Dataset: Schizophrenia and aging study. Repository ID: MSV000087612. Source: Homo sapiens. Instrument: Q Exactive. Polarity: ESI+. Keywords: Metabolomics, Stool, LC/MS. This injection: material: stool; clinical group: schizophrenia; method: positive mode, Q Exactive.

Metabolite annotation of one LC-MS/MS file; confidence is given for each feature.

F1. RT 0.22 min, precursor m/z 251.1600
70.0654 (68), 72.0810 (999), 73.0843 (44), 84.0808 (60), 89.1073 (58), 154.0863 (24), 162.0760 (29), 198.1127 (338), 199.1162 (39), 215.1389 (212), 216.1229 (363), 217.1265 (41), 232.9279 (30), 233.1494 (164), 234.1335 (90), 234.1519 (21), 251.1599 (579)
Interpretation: Ion C10H23N2O5+, likely [M+H]+ of C10H22N2O5; structure open. (p = 0.99).
Assigned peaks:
- 70.0654: C4H8N+
- 72.0810: C4H10N+
- 84.0808: C5H10N+
- 89.1073: C4H13N2+
- 198.1127: C10H16NO3+
- 215.1389: C10H19N2O3+
- 216.1229: C10H18NO4+
- 233.1494: C10H21N2O4+
- 234.1335: C10H20NO5+
- 251.1599: C10H23N2O5+ precursor
Possible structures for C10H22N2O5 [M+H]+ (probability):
- NCCCCNCC(=O)C(O)C(O)C(O)CO (in silico), p=0.05
- NCCCCNC1C(O)OC(CO)C(O)C1O (in silico), p=0.04
- NCCCCNCC1(O)OC(CO)C(O)C1O (in silico), p=0.04
- NCCCCNC(C=O)C(O)C(O)C(O)CO (in silico), p=0.03
- none of these, p=0.84

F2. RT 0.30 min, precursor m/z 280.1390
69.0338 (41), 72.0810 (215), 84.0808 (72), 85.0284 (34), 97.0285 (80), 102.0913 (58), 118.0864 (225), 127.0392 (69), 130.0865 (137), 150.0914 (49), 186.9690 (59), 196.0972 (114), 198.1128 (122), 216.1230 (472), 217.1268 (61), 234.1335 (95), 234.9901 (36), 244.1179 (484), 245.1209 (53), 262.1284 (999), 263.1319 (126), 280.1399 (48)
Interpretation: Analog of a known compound (CC(C)(C)C(N)C(=O)OCC(=O)C(O)C(O)C(O)CO); mass difference -14.0157, -CH2. (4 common, 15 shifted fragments) Ion C11H22NO7+, neutral C11H21NO7. Treat the relationship as a lead only.
Assigned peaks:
- 72.0810: C4H10N+
- 84.0808: C5H10N+
- 85.0284: C4H5O2+
- 97.0285: C5H5O2+
- 102.0913: C5H12NO+
- 118.0864: C5H12NO2+
- 130.0865: C6H12NO2+
- 150.0914: C9H12NO+
- 196.0972: C10H14NO3+
- 198.1128: C10H16NO3+
- 216.1230: C10H18NO4+
- 234.1335: C10H20NO5+
- 244.1179: C11H18NO5+
- 262.1284: C11H20NO6+
- 280.1399: C11H22NO7+ precursor

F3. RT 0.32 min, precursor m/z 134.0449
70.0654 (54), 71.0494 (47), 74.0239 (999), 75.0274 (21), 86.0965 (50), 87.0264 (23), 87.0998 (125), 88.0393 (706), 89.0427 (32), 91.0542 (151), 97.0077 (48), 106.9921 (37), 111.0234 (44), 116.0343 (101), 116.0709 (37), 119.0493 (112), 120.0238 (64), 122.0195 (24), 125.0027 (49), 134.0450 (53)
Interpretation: [M+H]+ of C4H7NO4: Aspartic acid, NC(CC(=O)O)C(=O)O. (p = 0.94).
Assigned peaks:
- 74.0239: C2H4NO2+
- 88.0393: C3H6NO2+
- 116.0343: C4H6NO3+
- 134.0450: C4H8NO4+ precursor
Possible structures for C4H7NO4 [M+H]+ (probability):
- Aspartic acid, NC(CC(=O)O)C(=O)O, p=0.94
- none of these, p=0.06

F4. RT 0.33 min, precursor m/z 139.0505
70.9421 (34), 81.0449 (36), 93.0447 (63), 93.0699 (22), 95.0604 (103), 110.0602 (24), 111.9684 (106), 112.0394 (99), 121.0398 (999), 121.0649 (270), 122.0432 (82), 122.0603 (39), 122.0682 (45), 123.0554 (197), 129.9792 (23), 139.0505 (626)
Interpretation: Ion C6H7N2O2+, likely [M+H]+ of C6H6N2O2; structure open. (p = 0.94).
Assigned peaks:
- 93.0447: C5H5N2+
- 95.0604: C5H7N2+
- 112.0394: C5H6NO2+
- 121.0398: C6H5N2O+
- 139.0505: C6H7N2O2+ precursor
Possible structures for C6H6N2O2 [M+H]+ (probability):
- Urocanic acid, O=C(O)C=Cc1cnc[nH]1, p=0.34
- none of these, p=0.66

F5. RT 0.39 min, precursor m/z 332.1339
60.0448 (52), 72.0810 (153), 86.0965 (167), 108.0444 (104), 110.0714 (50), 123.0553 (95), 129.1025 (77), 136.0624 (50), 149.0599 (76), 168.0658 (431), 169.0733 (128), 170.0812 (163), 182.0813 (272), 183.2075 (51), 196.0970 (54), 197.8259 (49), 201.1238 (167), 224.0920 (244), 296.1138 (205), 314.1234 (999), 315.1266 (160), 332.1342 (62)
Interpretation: Ion C14H22NO8+, likely [M+H]+ of C14H21NO8; structure open. (p = 0.96).
Assigned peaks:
- 60.0448: C2H6NO+
- 72.0810: C4H10N+
- 86.0965: C5H12N+
- 108.0444: C6H6NO+
- 149.0599: C9H9O2+
- 168.0658: C8H10NO3+
- 169.0733: C8H11NO3+•
- 170.0812: C8H12NO3+
- 182.0813: C9H12NO3+
- 196.0970: C10H14NO3+
- 224.0920: C11H14NO4+
- 296.1138: C14H18NO6+
- 314.1234: C14H20NO7+
- 332.1342: C14H22NO8+ precursor

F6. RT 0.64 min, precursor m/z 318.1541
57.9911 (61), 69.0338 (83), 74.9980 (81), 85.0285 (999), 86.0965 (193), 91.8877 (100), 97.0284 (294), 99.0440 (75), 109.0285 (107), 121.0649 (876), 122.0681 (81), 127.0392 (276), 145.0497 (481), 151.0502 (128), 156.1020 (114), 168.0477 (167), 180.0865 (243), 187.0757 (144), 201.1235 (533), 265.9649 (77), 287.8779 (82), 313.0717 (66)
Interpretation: The ion is C14H24NO7+. (p = 1.00).
Assigned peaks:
- 69.0338: C4H5O+
- 85.0285: C4H5O2+
- 97.0284: C5H5O2+
- 99.0440: C5H7O2+
- 109.0285: C6H5O2+
- 121.0649: C8H9O+
- 127.0392: C6H7O3+
- 145.0497: C6H9O4+
- 156.1020: C8H14NO2+
- 180.0865: C6H14NO5+
- 187.0757: C12H11O2+

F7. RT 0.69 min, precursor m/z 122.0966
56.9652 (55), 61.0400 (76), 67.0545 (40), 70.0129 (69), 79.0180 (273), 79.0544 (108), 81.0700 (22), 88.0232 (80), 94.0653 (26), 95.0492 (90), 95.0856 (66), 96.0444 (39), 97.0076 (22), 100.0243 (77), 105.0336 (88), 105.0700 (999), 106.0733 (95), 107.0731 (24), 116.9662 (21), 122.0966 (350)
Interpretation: The ion is C8H12N+. (p = 1.00).
Assigned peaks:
- 79.0544: C6H7+
- 95.0856: C7H11+
- 105.0700: C8H9+
- 122.0966: C8H12N+ precursor

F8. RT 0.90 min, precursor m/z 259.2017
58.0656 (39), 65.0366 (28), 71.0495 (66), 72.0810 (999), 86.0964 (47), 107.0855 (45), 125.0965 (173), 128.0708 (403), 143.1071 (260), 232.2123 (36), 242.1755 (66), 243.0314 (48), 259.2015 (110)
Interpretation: Ion C13H27N2O3+, likely [M+H]+ of C13H26N2O3; structure open. (p = 0.96).
Assigned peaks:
- 71.0495: C4H7O+
- 72.0810: C4H10N+
- 86.0964: C5H12N+
- 107.0855: C8H11+
- 125.0965: C8H13O+
- 128.0708: C6H10NO2+
- 143.1071: C8H15O2+
- 242.1755: C13H24NO3+
- 259.2015: C13H27N2O3+ precursor
Possible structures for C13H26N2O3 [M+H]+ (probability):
- NCCCCNC(=O)CCCCCCCC(=O)O (in silico), p=0.15
- none of these, p=0.85

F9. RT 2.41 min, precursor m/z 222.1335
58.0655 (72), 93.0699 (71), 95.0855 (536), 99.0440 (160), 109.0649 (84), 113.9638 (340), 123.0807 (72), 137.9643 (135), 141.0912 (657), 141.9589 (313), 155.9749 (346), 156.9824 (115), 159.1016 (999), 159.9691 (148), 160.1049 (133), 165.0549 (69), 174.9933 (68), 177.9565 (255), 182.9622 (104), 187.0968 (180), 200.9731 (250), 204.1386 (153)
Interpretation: Ion C9H20NO5+, likely [M+NH4]+ of C9H16O5; structure open. (p = 0.92).
Assigned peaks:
- 93.0699: C7H9+
- 95.0855: C7H11+
- 99.0440: C5H7O2+
- 109.0649: C7H9O+
- 123.0807: C8H11O+
- 141.0912: C8H13O2+
- 159.1016: C8H15O3+
- 187.0968: C9H15O4+

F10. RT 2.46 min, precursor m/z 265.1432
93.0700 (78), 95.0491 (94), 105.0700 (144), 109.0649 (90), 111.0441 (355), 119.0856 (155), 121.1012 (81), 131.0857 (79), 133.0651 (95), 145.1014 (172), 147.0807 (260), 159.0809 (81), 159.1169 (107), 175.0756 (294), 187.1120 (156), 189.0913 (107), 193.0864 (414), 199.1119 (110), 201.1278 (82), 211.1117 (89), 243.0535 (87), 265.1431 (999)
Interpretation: The ion is C15H21O4+. (p = 1.00).
Assigned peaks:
- 93.0700: C7H9+
- 95.0491: C6H7O+
- 105.0700: C8H9+
- 109.0649: C7H9O+
- 111.0441: C6H7O2+
- 119.0856: C9H11+
- 121.1012: C9H13+
- 131.0857: C10H11+
- 133.0651: C9H9O+
- 145.1014: C11H13+
- 147.0807: C10H11O+
- 159.0809: C11H11O+
- 159.1169: C12H15+
- 175.0756: C11H11O2+
- 187.1120: C13H15O+
- 189.0913: C12H13O2+
- 193.0864: C11H13O3+
- 199.1119: C14H15O+
- 201.1278: C14H17O+
- 211.1117: C15H15O+
- 265.1431: C15H21O4+ precursor

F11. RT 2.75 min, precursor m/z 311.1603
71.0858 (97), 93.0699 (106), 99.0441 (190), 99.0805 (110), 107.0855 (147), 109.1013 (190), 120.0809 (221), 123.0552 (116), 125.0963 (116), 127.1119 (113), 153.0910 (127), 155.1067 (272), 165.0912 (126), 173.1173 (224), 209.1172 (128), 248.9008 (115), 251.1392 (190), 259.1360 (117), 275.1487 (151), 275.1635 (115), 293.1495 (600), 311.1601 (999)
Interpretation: Formula only (level 4): C15H22N2O5, [M+H]+.
Assigned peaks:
- 71.0858: C5H11+
- 93.0699: C7H9+
- 99.0441: C5H7O2+
- 99.0805: C6H11O+
- 107.0855: C8H11+
- 109.1013: C8H13+
- 120.0809: C8H10N+
- 123.0552: C6H7N2O+
- 125.0963: C8H13O+
- 127.1119: C8H15O+
- 153.0910: C9H13O2+
- 155.1067: C9H15O2+
- 165.0912: C10H13O2+
- 173.1173: C9H17O3+
- 209.1172: C12H17O3+
- 251.1392: C13H19N2O3+
- 293.1495: C15H21N2O4+
- 311.1601: C15H23N2O5+ precursor

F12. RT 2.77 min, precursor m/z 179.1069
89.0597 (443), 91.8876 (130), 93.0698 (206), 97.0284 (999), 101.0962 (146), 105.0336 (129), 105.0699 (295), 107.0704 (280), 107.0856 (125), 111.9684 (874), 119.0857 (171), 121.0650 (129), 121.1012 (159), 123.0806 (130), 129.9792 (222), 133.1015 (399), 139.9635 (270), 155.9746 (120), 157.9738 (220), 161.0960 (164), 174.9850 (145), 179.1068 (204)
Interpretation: The ion is C11H15O2+. (p = 0.99).
Assigned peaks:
- 93.0698: C7H9+
- 97.0284: C5H5O2+
- 105.0336: C7H5O+
- 105.0699: C8H9+
- 107.0856: C8H11+
- 119.0857: C9H11+
- 121.0650: C8H9O+
- 121.1012: C9H13+
- 123.0806: C8H11O+
- 133.1015: C10H13+
- 161.0960: C11H13O+
- 179.1068: C11H15O2+ precursor

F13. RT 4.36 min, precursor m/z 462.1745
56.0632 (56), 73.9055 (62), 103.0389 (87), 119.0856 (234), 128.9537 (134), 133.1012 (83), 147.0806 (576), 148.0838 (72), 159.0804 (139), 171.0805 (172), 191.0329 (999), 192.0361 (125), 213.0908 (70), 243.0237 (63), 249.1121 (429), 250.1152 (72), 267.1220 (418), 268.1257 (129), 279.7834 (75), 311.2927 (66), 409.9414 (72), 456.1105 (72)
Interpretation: Tentative: Canagliflozin (C24H25FO5S, [M+NH4]+), Cc1ccc(C2OC(CO)C(O)C(O)C2O)cc1Cc1ccc(-c2ccc(F)cc2)s1, or a close isomer.
Assigned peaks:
- 103.0389: C4H7O3+
- 119.0856: C9H11+
- 147.0806: C10H11O+
- 171.0805: C12H11O+
- 191.0329: C11H8FS+
- 249.1121: C14H17O4+

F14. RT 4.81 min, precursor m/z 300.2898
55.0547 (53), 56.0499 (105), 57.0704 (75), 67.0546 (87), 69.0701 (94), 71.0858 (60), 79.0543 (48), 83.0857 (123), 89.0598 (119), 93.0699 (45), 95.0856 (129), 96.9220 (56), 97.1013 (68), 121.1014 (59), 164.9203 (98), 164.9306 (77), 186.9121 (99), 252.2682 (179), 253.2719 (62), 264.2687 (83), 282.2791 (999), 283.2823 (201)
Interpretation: Ion C18H38NO2+, likely [M+H]+ of C18H37NO2; structure open. (p = 1.00).
Assigned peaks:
- 55.0547: C4H7+
- 56.0499: C3H6N+
- 57.0704: C4H9+
- 67.0546: C5H7+
- 69.0701: C5H9+
- 71.0858: C5H11+
- 79.0543: C6H7+
- 83.0857: C6H11+
- 93.0699: C7H9+
- 95.0856: C7H11+
- 97.1013: C7H13+
- 121.1014: C9H13+
- 252.2682: C17H34N+
- 264.2687: C18H34N+
- 282.2791: C18H36NO+
